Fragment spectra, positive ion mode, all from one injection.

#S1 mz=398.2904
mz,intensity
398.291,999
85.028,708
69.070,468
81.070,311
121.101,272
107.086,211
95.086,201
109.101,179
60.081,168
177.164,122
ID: [M+H]+ of CAR 15:2;O, C22H39NO5 (rule-based lipid annotation). Eluted at 313 s.
Peaks:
  398.291: C22H40NO5+ (precursor)
  177.164: C13H21+
  121.101: C9H13+
  109.101: C8H13+
  107.086: C8H11+
  95.086: C7H11+
  85.028: C4H5O2+
  81.070: C6H9+
  69.070: C5H9+
  60.081: C3H10N+

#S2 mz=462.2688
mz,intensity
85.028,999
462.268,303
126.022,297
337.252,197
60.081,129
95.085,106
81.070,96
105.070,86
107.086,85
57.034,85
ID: Composition C26H40NO4S+; not identified further. Likely class: Steroids and steroid derivatives. Confidence 0.95. Eluted at 313 s.
Peaks:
  462.268: C26H40NO4S+ (precursor)
  337.252: C24H33O+
  126.022: C2H8NO3S+
  107.086: C8H11+
  105.070: C8H9+
  95.085: C7H11+
  85.028: C4H5O2+
  81.070: C6H9+
  60.081: C3H10N+
  57.034: C3H5O+

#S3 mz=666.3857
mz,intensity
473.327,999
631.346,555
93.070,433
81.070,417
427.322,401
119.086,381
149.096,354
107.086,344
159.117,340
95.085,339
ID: C35H56NO11+; most likely C35H52O11 as [M+NH4]+. No structure assigned. Confidence 0.95. Eluted at 315 s.
Peaks:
  473.327: C29H45O5+
  427.322: C28H43O3+
  159.117: C12H15+
  149.096: C10H13O+
  119.086: C9H11+
  107.086: C8H11+
  95.085: C7H11+
  93.070: C7H9+
  81.070: C6H9+

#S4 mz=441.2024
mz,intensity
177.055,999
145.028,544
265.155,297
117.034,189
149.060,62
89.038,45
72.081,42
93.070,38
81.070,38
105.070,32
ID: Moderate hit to Diferuloyl putrescine, c1(O)ccc(C=CC(=O)NCCCCNC(=O)C=Cc2ccc(O)c(OC)c2)cc1OC; C24H28N2O6 as [M+H]+. The formula is firmer than the structure. (Phenols). Eluted at 316 s.
Peaks:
  265.155: C14H21N2O3+
  177.055: C10H9O3+
  149.060: C9H9O2+
  145.028: C9H5O2+
  117.034: C8H5O+

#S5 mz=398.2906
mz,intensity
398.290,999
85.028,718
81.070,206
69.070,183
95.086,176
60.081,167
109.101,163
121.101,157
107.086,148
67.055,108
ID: Level 3: CAR 15:2;O | C22H39NO5 | [M+H]+. Eluted at 316 s.
Peaks:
  398.290: C22H40NO5+ (precursor)
  121.101: C9H13+
  109.101: C8H13+
  107.086: C8H11+
  95.086: C7H11+
  85.028: C4H5O2+
  81.070: C6H9+
  69.070: C5H9+
  67.055: C5H7+
  60.081: C3H10N+

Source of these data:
Organism or sample type: Mus musculus
Acquired on: Q Exactive
Strain: C57BL/6J
Material: feces
Method: Q Exactive
Project: Hyperglycemic Gut Antibiotic Resilience
